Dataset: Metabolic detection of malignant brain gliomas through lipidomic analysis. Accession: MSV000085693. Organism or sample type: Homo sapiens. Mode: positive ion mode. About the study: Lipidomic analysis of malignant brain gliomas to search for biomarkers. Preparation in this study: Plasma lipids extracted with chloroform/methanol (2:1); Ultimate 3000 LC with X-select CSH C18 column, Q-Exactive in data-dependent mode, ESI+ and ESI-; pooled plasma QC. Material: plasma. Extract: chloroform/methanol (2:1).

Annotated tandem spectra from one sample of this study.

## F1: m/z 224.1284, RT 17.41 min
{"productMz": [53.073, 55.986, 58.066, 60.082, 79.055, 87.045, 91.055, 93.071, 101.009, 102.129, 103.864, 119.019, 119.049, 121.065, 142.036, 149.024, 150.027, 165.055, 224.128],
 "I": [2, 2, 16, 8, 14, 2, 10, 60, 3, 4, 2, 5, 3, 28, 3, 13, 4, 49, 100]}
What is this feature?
Ion formula C12H18NO3+; adduct and structure open.
Structure candidates for C12H18NO3 [M]+, most likely first: tyrosine betaine, C[N+](C)(C)C(Cc1ccc(O)cc1)C(=O)O, p=10% | C[N+](C)(C)CC(OC(=O)O)c1ccccc1 (in silico), p=5% | something else, p=85%
Peak formulas, by exact mass: 58.066: C3H8N+ loss of C9H10O3 | 60.082: C3H10N+ loss of C9H8O3 | 79.055: C6H7+ loss of C6H11NO3 | 91.055: C7H7+ loss of C5H11NO3 | 93.071: C7H9+ loss of C5H9NO3 | 119.049: C8H7O+ loss of C4H11NO2 | 121.065: C8H9O+ loss of C4H9NO2 | 165.055: C9H9O3+ loss of C3H9N | 224.128: C12H18NO3+ precursor

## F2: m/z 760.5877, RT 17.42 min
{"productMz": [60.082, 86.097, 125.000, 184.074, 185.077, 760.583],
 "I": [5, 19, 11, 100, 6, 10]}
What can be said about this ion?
Fragments are those of a phosphatidylcholine. Mass fits PC 34:1, C42H82NO8P, as [M+H]+. Only the total of carbons and double bonds is known.
Peak formulas, by exact mass: 60.082: C3H10N+ | 86.097: C5H12N+ | 125.000: C2H6O4P+ | 184.074: C5H15NO4P+ | 760.583: C42H83NO8P+ precursor

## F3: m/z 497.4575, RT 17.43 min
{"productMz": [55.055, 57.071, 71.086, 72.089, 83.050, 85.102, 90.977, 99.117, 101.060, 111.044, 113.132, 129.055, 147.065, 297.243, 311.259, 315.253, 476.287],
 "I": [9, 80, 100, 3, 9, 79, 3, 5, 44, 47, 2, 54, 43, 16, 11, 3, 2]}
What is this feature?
Ion formula C31H61O4+; adduct and structure open.
Peak formulas, by exact mass: 55.055: C4H7+ | 57.071: C4H9+ | 71.086: C5H11+ | 83.050: C5H7O+ | 85.102: C6H13+ | 99.117: C7H15+ | 101.060: C5H9O2+ | 111.044: C6H7O2+ | 129.055: C6H9O3+ | 147.065: C6H11O4+ | 297.243: C18H33O3+ | 311.259: C19H35O3+ loss of C12H26O

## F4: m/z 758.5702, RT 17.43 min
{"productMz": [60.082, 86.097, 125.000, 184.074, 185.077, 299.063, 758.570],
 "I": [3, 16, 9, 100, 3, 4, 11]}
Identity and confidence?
[M+H]+ of PC 34:2, C42H80NO8P (rule-based lipid annotation). Only the total of carbons and double bonds is known.
Peak formulas, by exact mass: 86.097: C5H12N+ | 125.000: C2H6O4P+ | 184.074: C5H15NO4P+ | 758.570: C42H81NO8P+ precursor

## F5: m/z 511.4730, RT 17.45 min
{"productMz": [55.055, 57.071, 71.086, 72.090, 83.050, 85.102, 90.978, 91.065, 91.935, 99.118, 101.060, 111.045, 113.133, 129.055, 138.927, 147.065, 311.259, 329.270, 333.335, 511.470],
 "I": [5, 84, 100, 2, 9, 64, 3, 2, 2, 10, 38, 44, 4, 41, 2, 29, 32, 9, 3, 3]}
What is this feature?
Ion formula C32H63O4+; adduct and structure open. Class: Fatty Acyls.
Peak formulas, by exact mass: 55.055: C4H7+ | 57.071: C4H9+ | 71.086: C5H11+ | 83.050: C5H7O+ | 85.102: C6H13+ | 99.118: C7H15+ | 101.060: C5H9O2+ | 111.045: C6H7O2+ | 129.055: C6H9O3+ | 147.065: C6H11O4+ | 311.259: C19H35O3+ | 329.270: C19H37O4+ loss of C13H26 | 511.470: C32H63O4+ precursor

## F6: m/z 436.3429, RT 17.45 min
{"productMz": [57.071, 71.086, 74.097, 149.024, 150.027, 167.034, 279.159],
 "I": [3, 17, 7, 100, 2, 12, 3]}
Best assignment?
C26H46NO4+; most likely C26H42O4 as [M+NH4]+. No structure assigned. Class: Benzene and substituted derivatives.
Peak formulas, by exact mass: 71.086: C5H11+ | 149.024: C8H5O3+ | 167.034: C8H7O4+

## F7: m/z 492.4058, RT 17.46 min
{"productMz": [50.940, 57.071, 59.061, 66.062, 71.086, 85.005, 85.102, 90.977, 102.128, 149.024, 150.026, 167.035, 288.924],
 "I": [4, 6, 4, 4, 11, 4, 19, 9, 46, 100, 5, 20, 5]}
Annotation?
Ion formula C30H54NO4+; adduct and structure open.
Peak formulas, by exact mass: 57.071: C4H9+ | 71.086: C5H11+ | 85.102: C6H13+ | 149.024: C8H5O3+ | 167.035: C8H7O4+

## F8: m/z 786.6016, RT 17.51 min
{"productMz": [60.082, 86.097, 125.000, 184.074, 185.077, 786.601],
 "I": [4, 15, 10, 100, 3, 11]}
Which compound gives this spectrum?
Level 3: PC 36:2 | C44H84NO8P | [M+H]+. Sum composition; the individual chains are not resolved.
Peak formulas, by exact mass: 60.082: C3H10N+ | 86.097: C5H12N+ | 125.000: C2H6O4P+ | 184.074: C5H15NO4P+ | 786.601: C44H85NO8P+ precursor
